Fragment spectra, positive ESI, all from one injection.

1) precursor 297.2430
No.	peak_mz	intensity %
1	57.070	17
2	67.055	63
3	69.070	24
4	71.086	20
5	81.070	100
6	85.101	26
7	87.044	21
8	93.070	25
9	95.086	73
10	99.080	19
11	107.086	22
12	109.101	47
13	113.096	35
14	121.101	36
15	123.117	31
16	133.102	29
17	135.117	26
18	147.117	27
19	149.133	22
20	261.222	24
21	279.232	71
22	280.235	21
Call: Precursor ion composition C18H33O3+; no structure assigned. Observed at 4.0 min.

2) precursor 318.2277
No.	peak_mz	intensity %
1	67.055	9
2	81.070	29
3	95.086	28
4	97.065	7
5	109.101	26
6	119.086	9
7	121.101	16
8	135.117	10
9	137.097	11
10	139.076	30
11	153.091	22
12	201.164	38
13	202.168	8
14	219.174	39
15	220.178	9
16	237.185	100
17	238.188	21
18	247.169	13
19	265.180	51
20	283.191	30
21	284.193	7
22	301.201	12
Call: The ion is C16H32NO5+. Observed at 4.1 min.

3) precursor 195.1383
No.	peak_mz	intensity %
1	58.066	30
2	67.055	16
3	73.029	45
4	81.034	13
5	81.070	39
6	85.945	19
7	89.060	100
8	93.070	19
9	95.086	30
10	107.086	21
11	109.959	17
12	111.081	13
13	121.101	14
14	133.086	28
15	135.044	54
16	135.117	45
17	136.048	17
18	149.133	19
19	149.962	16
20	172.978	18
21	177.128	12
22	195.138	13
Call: The ion is C12H19O2+. Observed at 4.1 min.

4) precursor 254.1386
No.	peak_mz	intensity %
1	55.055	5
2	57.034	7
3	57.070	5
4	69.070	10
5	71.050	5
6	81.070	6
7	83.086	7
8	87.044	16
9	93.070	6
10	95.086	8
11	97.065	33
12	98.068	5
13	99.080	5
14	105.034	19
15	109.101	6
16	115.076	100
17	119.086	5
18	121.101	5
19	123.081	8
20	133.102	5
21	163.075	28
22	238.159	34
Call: C13H20NO4+; most likely C13H16O4 as [M+NH4]+. No structure assigned. Likely class: Benzene and substituted derivatives. Observed at 4.1 min.

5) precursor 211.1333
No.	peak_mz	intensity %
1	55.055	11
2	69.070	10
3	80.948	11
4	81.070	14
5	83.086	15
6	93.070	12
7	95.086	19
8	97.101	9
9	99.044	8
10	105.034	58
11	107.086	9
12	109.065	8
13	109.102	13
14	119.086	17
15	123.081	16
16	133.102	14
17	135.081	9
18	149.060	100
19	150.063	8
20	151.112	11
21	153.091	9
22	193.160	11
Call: C12H19O3+; most likely C12H18O3 as [M+H]+. No structure assigned. Observed at 4.1 min.
Chance of each structure for C12H18O3 [M+H]+: Jasmonic acid, CCC=CCC1C(=O)CCC1CC(=O)O: 0.16; something else: 0.84

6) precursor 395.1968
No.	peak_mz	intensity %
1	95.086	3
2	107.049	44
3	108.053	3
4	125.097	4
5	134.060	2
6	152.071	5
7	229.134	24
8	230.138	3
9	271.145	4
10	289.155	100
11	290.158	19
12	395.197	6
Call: C23H27N2O4+; most likely C23H26N2O4 as [M+H]+. No structure assigned. Observed at 4.1 min.

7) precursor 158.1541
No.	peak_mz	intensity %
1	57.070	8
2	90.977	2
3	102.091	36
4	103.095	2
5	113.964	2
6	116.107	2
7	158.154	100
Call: C9H20NO+; most likely C9H19NO as [M+H]+. No structure assigned. Observed at 4.1 min.

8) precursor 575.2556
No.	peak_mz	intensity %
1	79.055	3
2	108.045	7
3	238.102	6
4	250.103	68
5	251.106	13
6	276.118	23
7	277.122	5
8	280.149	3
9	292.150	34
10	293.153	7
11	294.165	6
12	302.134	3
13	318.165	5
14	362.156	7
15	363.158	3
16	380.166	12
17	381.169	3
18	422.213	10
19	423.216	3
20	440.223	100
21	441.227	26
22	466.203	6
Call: Formula C33H35FN2O6, ion [M+H]+. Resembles para-Hydroxyatorvastatin (CC(C)c1c(C(=O)Nc2ccc(O)cc2)c(-c2ccccc2)c(-c2ccc(F)cc2)n1CCC(O)CC(O)CC(=O)O) but not peak for peak; possibly an isomer. The spectrum does not separate it from ortho-Hydroxyatorvastatin (CC(C)c1c(C(=O)Nc2ccccc2O)c(-c2ccccc2)c(-c2ccc(F)cc2)n1CCC(O)CC(O)CC(=O)O). Observed at 4.2 min.

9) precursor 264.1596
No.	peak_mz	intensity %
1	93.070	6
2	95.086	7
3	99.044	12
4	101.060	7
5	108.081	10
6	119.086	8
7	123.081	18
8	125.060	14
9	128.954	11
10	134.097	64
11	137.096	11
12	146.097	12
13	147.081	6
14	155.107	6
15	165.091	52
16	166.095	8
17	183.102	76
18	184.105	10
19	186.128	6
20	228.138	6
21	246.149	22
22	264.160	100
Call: The ion is C15H22NO3+. Observed at 4.2 min.

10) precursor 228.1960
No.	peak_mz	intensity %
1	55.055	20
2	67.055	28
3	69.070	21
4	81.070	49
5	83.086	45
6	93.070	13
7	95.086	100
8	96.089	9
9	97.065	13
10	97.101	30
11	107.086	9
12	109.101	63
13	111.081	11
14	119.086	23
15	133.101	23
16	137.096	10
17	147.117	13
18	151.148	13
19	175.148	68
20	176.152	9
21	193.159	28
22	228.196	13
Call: The ion is C13H26NO2+. Likely class: Fatty Acyls. Observed at 4.2 min.

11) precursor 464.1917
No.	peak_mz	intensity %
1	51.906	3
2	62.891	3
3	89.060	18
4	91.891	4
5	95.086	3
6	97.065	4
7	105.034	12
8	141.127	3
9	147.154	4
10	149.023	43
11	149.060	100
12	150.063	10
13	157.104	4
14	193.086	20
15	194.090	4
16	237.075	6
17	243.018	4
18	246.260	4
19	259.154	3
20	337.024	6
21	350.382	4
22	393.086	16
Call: C23H30NO9+; most likely C23H26O9 as [M+NH4]+. No structure assigned. Likely class: Benzene and substituted derivatives. Observed at 4.3 min.
Chance of each structure for C23H26O9 [M+NH4]+: O=C(OCCOCCOC(=O)c1ccccc1C(=O)OCCOCCO)c1ccccc1 (in silico): 0.23; something else: 0.77

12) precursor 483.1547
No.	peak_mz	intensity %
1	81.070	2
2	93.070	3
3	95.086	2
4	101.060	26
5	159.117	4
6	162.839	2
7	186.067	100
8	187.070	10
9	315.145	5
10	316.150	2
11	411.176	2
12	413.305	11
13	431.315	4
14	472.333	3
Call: Unknown. Observed at 4.3 min.

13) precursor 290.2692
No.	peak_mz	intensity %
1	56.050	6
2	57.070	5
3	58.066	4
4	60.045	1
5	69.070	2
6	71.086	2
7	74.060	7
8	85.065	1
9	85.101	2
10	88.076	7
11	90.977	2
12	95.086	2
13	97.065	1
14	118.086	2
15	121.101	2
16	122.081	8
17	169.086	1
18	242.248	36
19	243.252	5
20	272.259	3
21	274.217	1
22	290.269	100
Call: The ion is C16H36NO3+. Likely class: Organonitrogen compounds. Observed at 4.4 min.

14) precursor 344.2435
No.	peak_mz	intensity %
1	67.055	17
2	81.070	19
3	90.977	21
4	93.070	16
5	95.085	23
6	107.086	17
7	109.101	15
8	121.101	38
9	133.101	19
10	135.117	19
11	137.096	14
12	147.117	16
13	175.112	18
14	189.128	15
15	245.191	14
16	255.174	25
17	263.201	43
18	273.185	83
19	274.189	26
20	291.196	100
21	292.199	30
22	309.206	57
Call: C18H34NO5+; most likely C18H30O5 as [M+NH4]+. No structure assigned. Observed at 4.4 min.

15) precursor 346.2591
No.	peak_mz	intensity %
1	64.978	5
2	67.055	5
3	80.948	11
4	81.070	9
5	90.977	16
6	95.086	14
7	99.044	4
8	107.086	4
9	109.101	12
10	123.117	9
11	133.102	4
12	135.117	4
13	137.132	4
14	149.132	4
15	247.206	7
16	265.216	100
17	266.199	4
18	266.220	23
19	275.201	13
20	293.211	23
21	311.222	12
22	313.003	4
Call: C18H36NO5+; most likely C18H32O5 as [M+NH4]+. No structure assigned. Likely class: Fatty Acyls. Observed at 4.6 min.

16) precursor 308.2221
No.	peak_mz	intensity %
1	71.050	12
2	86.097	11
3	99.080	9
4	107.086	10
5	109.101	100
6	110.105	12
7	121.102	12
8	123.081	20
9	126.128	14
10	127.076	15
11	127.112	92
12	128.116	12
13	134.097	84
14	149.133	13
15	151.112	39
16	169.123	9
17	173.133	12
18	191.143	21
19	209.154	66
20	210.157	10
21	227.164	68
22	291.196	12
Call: The ion is C18H30NO3+. Observed at 4.6 min.

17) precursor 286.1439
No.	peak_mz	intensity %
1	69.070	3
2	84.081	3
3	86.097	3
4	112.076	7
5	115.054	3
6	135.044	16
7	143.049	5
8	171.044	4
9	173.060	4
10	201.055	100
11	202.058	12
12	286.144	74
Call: Level 2: Piperine | C17H19NO3 | [M+H]+ | O=C(C=CC=Cc1ccc2c(c1)OCO2)N1CCCCC1. Belongs to Alkaloids and derivatives. Observed at 4.6 min.

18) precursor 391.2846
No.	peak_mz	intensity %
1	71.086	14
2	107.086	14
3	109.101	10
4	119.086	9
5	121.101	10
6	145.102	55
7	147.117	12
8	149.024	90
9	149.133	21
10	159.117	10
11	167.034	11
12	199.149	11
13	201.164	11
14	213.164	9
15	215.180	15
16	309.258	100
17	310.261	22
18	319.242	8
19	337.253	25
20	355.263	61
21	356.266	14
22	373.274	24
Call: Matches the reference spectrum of 12-Ketolithocholic acid. Formula C24H38O4, ion [M+H]+, structure CC(CCC(=O)O)C1CCC2C3CCC4CC(O)CCC4(C)C3CC(=O)C12C. Stereochemistry is not determined. Belongs to Steroids and steroid derivatives. Observed at 4.7 min.

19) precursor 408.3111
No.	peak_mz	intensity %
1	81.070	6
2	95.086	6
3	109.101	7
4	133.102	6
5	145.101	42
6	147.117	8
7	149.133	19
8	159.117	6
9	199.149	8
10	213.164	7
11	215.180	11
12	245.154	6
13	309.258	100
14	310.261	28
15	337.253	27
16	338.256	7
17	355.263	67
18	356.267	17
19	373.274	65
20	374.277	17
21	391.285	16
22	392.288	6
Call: Formula C24H38O4, ion [M+NH4]+. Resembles 12-Ketolithocholic acid (CC(CCC(=O)O)C1CCC2C3CCC4CC(O)CCC4(C)C3CC(=O)C12C) but not peak for peak; possibly an isomer. Class: Lipids and lipid-like molecules / Steroids and steroid derivatives. Observed at 4.7 min.

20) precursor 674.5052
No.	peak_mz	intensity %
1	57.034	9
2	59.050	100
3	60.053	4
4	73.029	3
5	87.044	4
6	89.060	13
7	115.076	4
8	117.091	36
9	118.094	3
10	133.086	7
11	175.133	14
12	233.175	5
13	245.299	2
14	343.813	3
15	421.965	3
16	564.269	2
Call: Best structure, with high confidence: PPG (11), CC(O)COC(C)COC(C)COC(C)COC(C)COC(C)COC(C)COC(C)COC(C)COC(C)COC(C)CO (C33H68O12, [M+NH4]+). Likely class: Organooxygen compounds. Observed at 4.7 min.
Chance of each structure for C33H68O12 [M+NH4]+: PPG (11), CC(O)COC(C)COC(C)COC(C)COC(C)COC(C)COC(C)COC(C)COC(C)COC(C)COC(C)CO: 0.92; something else: 0.08

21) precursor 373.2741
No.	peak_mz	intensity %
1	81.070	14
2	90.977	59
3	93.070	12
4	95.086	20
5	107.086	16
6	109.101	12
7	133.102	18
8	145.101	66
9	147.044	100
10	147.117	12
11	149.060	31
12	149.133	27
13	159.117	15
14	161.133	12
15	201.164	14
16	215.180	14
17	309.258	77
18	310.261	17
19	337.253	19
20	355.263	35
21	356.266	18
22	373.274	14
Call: The ion is C24H37O3+. Likely class: Steroids and steroid derivatives. Observed at 4.7 min.

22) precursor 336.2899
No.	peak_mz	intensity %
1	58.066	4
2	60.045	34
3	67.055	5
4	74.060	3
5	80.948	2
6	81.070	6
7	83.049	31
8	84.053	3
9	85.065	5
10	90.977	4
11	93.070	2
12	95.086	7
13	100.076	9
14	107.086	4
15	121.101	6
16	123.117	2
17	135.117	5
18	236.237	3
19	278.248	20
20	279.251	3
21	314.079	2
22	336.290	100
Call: The ion is C21H38NO2+. Observed at 4.7 min.

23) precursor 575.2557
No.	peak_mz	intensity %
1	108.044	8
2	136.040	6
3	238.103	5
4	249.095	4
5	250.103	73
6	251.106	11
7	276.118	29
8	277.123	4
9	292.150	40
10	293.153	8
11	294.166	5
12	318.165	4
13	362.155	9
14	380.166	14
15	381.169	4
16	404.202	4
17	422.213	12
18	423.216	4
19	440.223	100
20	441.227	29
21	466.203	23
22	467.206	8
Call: Level 3: C33H35FN2O6 | [M+H]+ | para-Hydroxyatorvastatin or isomer | CC(C)c1c(C(=O)Nc2ccc(O)cc2)c(-c2ccccc2)c(-c2ccc(F)cc2)n1CCC(O)CC(O)CC(=O)O Alternative with the same formula: ortho-Hydroxyatorvastatin (CC(C)c1c(C(=O)Nc2ccccc2O)c(-c2ccccc2)c(-c2ccc(F)cc2)n1CCC(O)CC(O)CC(=O)O). Observed at 4.7 min.

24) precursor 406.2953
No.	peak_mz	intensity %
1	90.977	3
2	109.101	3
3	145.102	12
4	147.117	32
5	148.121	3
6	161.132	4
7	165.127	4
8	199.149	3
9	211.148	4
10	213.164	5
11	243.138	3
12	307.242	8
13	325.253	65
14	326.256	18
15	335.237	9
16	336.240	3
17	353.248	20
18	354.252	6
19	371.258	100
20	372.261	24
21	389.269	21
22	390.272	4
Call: The ion is C24H40NO4+. Likely class: Steroids and steroid derivatives. Observed at 4.8 min.

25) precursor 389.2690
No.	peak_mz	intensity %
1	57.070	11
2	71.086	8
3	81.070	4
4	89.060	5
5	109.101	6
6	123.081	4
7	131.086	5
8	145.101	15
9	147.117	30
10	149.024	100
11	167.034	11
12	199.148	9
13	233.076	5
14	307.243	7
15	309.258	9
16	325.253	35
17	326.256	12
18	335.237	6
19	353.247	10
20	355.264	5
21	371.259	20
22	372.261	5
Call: The ion is C24H37O4+. Likely class: Steroids and steroid derivatives. Observed at 4.8 min.

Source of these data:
Species: Homo sapiens
MS platform: Q Exactive
Study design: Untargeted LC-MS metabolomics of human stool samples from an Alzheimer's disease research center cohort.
Material: stool
Title: U19 Stanford ADRC Samples
Tags: metabolomics, stool samples
